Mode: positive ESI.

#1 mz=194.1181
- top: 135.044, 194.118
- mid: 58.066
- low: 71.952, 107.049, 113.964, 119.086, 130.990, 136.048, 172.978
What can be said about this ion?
Main product ions: 135.044 C8H7O2+, 107.049 C7H7O+, 58.066 C3H8N+. The ion is C11H16NO2+. It comes off at 182 s.
Candidates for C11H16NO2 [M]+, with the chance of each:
- (4-carboxyphenyl)methyl-trimethylazanium, C[N+](C)(C)Cc1ccc(C(=O)O)cc1: 0.30
- none of these: 0.70

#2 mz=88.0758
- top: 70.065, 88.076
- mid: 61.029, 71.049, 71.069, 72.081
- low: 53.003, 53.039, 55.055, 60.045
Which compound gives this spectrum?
Fragments: 71.049 C4H7O+, 70.065 C4H8N+, 53.039 C4H5+. C4H10NO+; most likely C4H9NO as [M+H]+. No structure assigned. It comes off at 182 s.
Candidates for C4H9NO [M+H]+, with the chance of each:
- Isobutyramide, CC(C)C(N)=O: 0.38
- 3-aminobutan-2-one, CC(=O)C(C)N: 0.05
- none of these: 0.57

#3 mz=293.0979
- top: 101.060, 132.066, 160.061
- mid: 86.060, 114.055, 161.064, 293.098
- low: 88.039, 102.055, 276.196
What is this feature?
Fragment formulas: 160.061 C6H10NO4+, 132.066 C5H10NO3+. Neutral formula C10H16N2O8 ([M+H]+); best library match EDTA, SMILES O=C(O)CN(CCN(CC(=O)O)CC(=O)O)CC(=O)O. It comes off at 184 s.

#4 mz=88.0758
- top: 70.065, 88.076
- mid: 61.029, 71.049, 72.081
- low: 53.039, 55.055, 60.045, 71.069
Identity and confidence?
Fragment formulas: 71.049 C4H7O+, 70.065 C4H8N+, 53.039 C4H5+. C4H10NO+; most likely C4H9NO as [M+H]+. No structure assigned. It comes off at 193 s.
Candidates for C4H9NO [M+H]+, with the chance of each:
- Isobutyramide, CC(C)C(N)=O: 0.19
- 3-aminobutan-2-one, CC(=O)C(C)N: 0.05
- none of these: 0.76

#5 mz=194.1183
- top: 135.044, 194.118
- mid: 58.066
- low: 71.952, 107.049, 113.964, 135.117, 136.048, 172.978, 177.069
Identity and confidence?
Assigned ions: 135.044 C8H7O2+, 58.066 C3H8N+. The ion is C11H16NO2+. It comes off at 193 s.
Candidates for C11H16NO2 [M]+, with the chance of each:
- (4-carboxyphenyl)methyl-trimethylazanium, C[N+](C)(C)Cc1ccc(C(=O)O)cc1: 0.30
- none of these: 0.70

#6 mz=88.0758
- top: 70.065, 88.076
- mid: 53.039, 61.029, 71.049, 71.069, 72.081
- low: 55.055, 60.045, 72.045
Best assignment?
Fragments: 71.049 C4H7O+, 70.065 C4H8N+, 53.039 C4H5+. The ion is C4H10NO+. It comes off at 204 s.

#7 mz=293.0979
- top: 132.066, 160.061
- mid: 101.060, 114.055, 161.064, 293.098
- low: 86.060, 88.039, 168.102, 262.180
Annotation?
Peaks explained: 160.061 C6H10NO4+, 132.066 C5H10NO3+, 114.055 C5H8NO2+. [M+H]+, C10H16N2O8, N(CCN(CC(=O)O)CC(=O)O)(CC(=O)O)CC(=O)O, EDTA [level 2] Stereochemistry is not determined. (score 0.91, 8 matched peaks). It comes off at 206 s.

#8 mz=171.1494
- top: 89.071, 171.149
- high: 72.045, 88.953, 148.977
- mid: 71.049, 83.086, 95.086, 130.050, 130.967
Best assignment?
Assigned ions: 89.071 C3H9N2O+, 72.045 C3H6NO+. The ion is C9H19N2O+. It comes off at 207 s.
Candidates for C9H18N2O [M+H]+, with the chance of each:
- 3-Cyclohexyl-1,1-dimethylurea, CN(C)C(=O)NC1CCCCC1: 0.38
- none of these: 0.62

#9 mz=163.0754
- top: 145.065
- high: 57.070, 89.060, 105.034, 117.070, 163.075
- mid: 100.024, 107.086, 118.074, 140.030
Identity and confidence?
Fragment formulas: 145.065 C10H9O+, 117.070 C9H9+, 105.034 C7H5O+. C10H11O2+; most likely C10H10O2 as [M+H]+. No structure assigned. It comes off at 210 s.

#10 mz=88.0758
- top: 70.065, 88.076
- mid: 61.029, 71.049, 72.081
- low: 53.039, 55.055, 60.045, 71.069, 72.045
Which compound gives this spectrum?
Peaks explained: 71.049 C4H7O+, 70.065 C4H8N+, 53.039 C4H5+. C4H10NO+; most likely C4H9NO as [M+H]+. No structure assigned. It comes off at 214 s.
Candidates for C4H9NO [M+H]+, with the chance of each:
- Isobutyramide, CC(C)C(N)=O: 0.38
- 3-aminobutan-2-one, CC(=O)C(C)N: 0.05
- none of these: 0.57

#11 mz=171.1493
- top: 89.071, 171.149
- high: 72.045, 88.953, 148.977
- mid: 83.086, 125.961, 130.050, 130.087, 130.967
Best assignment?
Fragments: 89.071 C3H9N2O+, 83.086 C6H11+, 72.045 C3H6NO+. The ion is C9H19N2O+. It comes off at 218 s.
Candidates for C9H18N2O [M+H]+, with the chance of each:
- 3-Cyclohexyl-1,1-dimethylurea, CN(C)C(=O)NC1CCCCC1: 0.38
- none of these: 0.62

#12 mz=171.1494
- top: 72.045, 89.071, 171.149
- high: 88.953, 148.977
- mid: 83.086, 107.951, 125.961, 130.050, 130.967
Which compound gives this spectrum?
Fragment formulas: 89.071 C3H9N2O+, 83.086 C6H11+, 72.045 C3H6NO+. The ion is C9H19N2O+. It comes off at 229 s.
Candidates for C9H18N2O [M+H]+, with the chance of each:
- 3-Cyclohexyl-1,1-dimethylurea, CN(C)C(=O)NC1CCCCC1: 0.38
- none of these: 0.62

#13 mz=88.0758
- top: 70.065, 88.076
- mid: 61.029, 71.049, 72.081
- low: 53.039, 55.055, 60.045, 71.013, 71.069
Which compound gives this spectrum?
Fragment formulas: 71.049 C4H7O+, 70.065 C4H8N+, 53.039 C4H5+. C4H10NO+; most likely C4H9NO as [M+H]+. No structure assigned. It comes off at 230 s.
Candidates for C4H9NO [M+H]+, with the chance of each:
- Isobutyramide, CC(C)C(N)=O: 0.38
- 3-aminobutan-2-one, CC(=O)C(C)N: 0.05
- none of these: 0.57

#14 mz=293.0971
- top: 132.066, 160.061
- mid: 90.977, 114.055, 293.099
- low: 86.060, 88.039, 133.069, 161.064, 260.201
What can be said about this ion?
Fragment formulas: 160.061 C6H10NO4+, 132.066 C5H10NO3+, 114.055 C5H8NO2+, 88.039 C3H6NO2+, 86.060 C4H8NO+. Neutral formula C10H16N2O8 ([M+H]+); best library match EDTA, SMILES O=C(O)CN(CCN(CC(=O)O)CC(=O)O)CC(=O)O. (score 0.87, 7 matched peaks). It comes off at 237 s.

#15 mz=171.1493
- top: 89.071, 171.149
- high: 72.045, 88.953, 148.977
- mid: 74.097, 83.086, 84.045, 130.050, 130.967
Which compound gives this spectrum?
Fragments: 89.071 C3H9N2O+, 74.097 C4H12N+, 72.045 C3H6NO+. The ion is C9H19N2O+. It comes off at 240 s.
Candidates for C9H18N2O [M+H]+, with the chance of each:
- 3-Cyclohexyl-1,1-dimethylurea, CN(C)C(=O)NC1CCCCC1: 0.38
- none of these: 0.62

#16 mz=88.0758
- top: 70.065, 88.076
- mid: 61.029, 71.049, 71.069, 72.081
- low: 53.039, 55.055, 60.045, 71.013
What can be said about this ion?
Assigned ions: 71.049 C4H7O+, 70.065 C4H8N+, 60.045 C2H6NO+, 53.039 C4H5+. C4H10NO+; most likely C4H9NO as [M+H]+. No structure assigned. It comes off at 241 s.
Candidates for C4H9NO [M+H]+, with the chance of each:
- Isobutyramide, CC(C)C(N)=O: 0.38
- 3-aminobutan-2-one, CC(=O)C(C)N: 0.05
- none of these: 0.57

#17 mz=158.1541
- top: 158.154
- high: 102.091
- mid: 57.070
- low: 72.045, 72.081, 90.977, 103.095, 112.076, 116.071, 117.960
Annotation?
Main product ions: 102.091 C5H12NO+, 72.081 C4H10N+, 72.045 C3H6NO+, 57.070 C4H9+. C9H20NO+; most likely C9H19NO as [M+H]+. No structure assigned. It comes off at 246 s.

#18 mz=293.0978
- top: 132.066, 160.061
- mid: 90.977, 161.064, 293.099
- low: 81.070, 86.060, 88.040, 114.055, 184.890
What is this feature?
EDTA, C10H16N2O8, [M+H]+, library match (level 2). SMILES O=C(O)CN(CCN(CC(=O)O)CC(=O)O)CC(=O)O. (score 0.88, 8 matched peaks). It comes off at 247 s.

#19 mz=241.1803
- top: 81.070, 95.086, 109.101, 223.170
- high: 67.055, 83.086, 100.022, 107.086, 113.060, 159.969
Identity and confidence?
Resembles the [M+H-H2O]+ spectrum of 8-hydroxy-8-(3-octyloxiran-2-yl)octanoic acid (CCCCCCCCC1OC1C(O)CCCCCCC(=O)O, m/z 297.2424); the precursor differs by -C4H8. Ion formula C14H25O3+. The link is tentative. It comes off at 249 s.

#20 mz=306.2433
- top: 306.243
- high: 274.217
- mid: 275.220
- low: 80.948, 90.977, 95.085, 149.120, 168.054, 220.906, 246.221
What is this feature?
The ion is C19H32NO2+. It comes off at 250 s.

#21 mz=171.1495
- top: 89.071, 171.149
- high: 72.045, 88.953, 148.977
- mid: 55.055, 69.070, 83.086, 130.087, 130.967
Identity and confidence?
Main product ions: 89.071 C3H9N2O+, 83.086 C6H11+, 72.045 C3H6NO+, 69.070 C5H9+. The ion is C9H19N2O+. It comes off at 251 s.
Candidates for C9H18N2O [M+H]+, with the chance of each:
- 3-Cyclohexyl-1,1-dimethylurea, CN(C)C(=O)NC1CCCCC1: 0.38
- none of these: 0.62

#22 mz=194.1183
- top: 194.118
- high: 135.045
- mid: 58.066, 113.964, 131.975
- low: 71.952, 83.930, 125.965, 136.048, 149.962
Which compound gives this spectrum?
Fragments: 135.045 C8H7O2+, 58.066 C3H8N+. The ion is C11H16NO2+. It comes off at 262 s.
Candidates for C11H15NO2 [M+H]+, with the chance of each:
- Butyl 4-aminobenzoate, CCCCOC(=O)c1ccc(N)cc1: 0.10
- 1,3-Benzodioxolylbutanamine, CCC(N)Cc1ccc2c(c1)OCO2: 0.03
- none of these: 0.87

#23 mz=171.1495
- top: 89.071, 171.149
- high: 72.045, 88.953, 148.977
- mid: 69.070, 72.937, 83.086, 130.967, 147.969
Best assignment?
Peaks explained: 89.071 C3H9N2O+, 83.086 C6H11+, 72.045 C3H6NO+, 69.070 C5H9+. The ion is C9H19N2O+. It comes off at 262 s.
Candidates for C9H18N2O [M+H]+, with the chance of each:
- 3-Cyclohexyl-1,1-dimethylurea, CN(C)C(=O)NC1CCCCC1: 0.38
- none of these: 0.62

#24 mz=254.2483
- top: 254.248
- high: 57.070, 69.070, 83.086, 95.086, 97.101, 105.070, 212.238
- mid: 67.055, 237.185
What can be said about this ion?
Fragments: 212.238 C14H30N+, 83.086 C6H11+, 57.070 C4H9+. The ion is C16H32NO+. It comes off at 265 s.

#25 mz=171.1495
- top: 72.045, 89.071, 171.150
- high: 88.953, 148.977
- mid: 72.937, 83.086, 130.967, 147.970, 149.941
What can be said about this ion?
Peaks explained: 89.071 C3H9N2O+, 83.086 C6H11+, 72.045 C3H6NO+. The ion is C9H19N2O+. It comes off at 273 s.
Candidates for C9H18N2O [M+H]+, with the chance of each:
- 3-Cyclohexyl-1,1-dimethylurea, CN(C)C(=O)NC1CCCCC1: 0.38
- none of these: 0.62

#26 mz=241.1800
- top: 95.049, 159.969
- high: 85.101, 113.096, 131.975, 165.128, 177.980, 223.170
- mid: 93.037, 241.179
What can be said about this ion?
Main product ions: 223.170 C14H23O2+, 165.128 C11H17O+, 95.049 C6H7O+. C14H25O3+; most likely C14H24O3 as [M+H]+. No structure assigned. It comes off at 276 s.
Candidates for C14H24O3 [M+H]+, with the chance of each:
- tetradecane-2,5,8-trione, CCCCCCC(=O)CCC(=O)CCC(C)=O: 0.26
- none of these: 0.74

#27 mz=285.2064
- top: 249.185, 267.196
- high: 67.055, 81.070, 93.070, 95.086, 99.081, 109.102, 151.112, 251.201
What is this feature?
Assigned ions: 267.196 C16H27O3+, 249.185 C16H25O2+, 95.086 C7H11+, 81.070 C6H9+. C16H29O4+; most likely C16H28O4 as [M+H]+. No structure assigned. It comes off at 278 s.

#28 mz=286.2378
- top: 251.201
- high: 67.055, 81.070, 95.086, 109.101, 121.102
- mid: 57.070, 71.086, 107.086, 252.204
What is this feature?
Assigned ions: 251.201 C16H27O2+, 121.102 C9H13+, 109.101 C8H13+, 95.086 C7H11+, 81.070 C6H9+, 67.055 C5H7+. C16H32NO3+; most likely C16H28O3 as [M+NH4]+. No structure assigned. It comes off at 281 s.

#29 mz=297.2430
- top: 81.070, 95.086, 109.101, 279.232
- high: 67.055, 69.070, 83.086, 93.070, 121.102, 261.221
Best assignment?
Fragment formulas: 279.232 C18H31O2+, 109.101 C8H13+, 95.086 C7H11+, 83.086 C6H11+, 81.070 C6H9+, 69.070 C5H9+. The ion is C18H33O3+. It comes off at 282 s.

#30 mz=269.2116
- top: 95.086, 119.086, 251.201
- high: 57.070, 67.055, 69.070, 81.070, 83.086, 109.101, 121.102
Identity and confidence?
Peaks explained: 251.201 C16H27O2+, 119.086 C9H11+, 95.086 C7H11+. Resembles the [M+H-H2O]+ spectrum of 8-hydroxy-8-(3-octyloxiran-2-yl)octanoic acid (CCCCCCCCC1OC1C(O)CCCCCCC(=O)O, m/z 297.2424); the precursor differs by -C2H4. That gives C16H29O3+. The formula is firmer than the structure. It comes off at 282 s.

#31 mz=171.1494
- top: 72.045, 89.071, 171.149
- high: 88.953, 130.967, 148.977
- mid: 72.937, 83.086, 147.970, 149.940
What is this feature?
Peaks explained: 89.071 C3H9N2O+, 83.086 C6H11+, 72.045 C3H6NO+. The ion is C9H19N2O+. It comes off at 284 s.
Candidates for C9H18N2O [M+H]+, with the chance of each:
- 3-Cyclohexyl-1,1-dimethylurea, CN(C)C(=O)NC1CCCCC1: 0.38
- none of these: 0.62

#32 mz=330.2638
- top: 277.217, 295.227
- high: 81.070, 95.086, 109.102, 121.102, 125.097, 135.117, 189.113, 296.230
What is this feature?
Assigned ions: 295.227 C18H31O3+, 277.217 C18H29O2+, 189.113 C9H17O4+, 125.097 C8H13O+, 95.086 C7H11+, 81.070 C6H9+. C18H36NO4+; most likely C18H32O4 as [M+NH4]+. No structure assigned. It comes off at 291 s.

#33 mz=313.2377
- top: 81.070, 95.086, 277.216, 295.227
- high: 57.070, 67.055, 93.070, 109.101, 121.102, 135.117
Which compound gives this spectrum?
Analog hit: FA 18:2;O | [M+H]+ | delta +15.9949 | +O. Likely C18H32O4, observed as [M+H]+. The link is tentative. It comes off at 292 s.

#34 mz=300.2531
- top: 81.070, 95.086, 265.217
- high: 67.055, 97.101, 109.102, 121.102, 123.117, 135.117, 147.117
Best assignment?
Assigned ions: 265.217 C17H29O2+, 95.086 C7H11+. Ion formula probably C17H34NO3+. It comes off at 292 s.

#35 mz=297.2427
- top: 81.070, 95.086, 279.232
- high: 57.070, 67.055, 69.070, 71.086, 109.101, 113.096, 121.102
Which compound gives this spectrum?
Main product ions: 279.232 C18H31O2+, 95.086 C7H11+, 81.070 C6H9+. The ion is C18H33O3+. It comes off at 293 s.

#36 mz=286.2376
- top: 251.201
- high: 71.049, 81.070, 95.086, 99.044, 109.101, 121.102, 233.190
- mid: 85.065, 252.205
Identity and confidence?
Main product ions: 251.201 C16H27O2+, 233.190 C16H25O+, 109.101 C8H13+, 99.044 C5H7O2+, 95.086 C7H11+, 81.070 C6H9+. The ion is C16H32NO3+. It comes off at 296 s.

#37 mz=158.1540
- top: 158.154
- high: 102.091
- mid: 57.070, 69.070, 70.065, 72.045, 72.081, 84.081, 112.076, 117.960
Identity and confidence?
Fragments: 102.091 C5H12NO+, 72.045 C3H6NO+, 69.070 C5H9+, 57.070 C4H9+. The ion is C9H20NO+. It comes off at 298 s.
Candidates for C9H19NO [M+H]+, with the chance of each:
- 1-Hydroxy-2,2,6,6-tetramethylpiperidine, CC1(C)CCCC(C)(C)N1O: 0.19
- none of these: 0.81

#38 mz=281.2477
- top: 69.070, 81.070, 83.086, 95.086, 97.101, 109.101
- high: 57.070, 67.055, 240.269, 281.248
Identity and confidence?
Assigned ions: 95.086 C7H11+, 83.086 C6H11+, 81.070 C6H9+. The ion is C18H33O2+. It comes off at 298 s.

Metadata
Sample origin: Mus musculus
Acquired on: Q Exactive
This injection: material: blood plasma; time: 10 weeks
Title: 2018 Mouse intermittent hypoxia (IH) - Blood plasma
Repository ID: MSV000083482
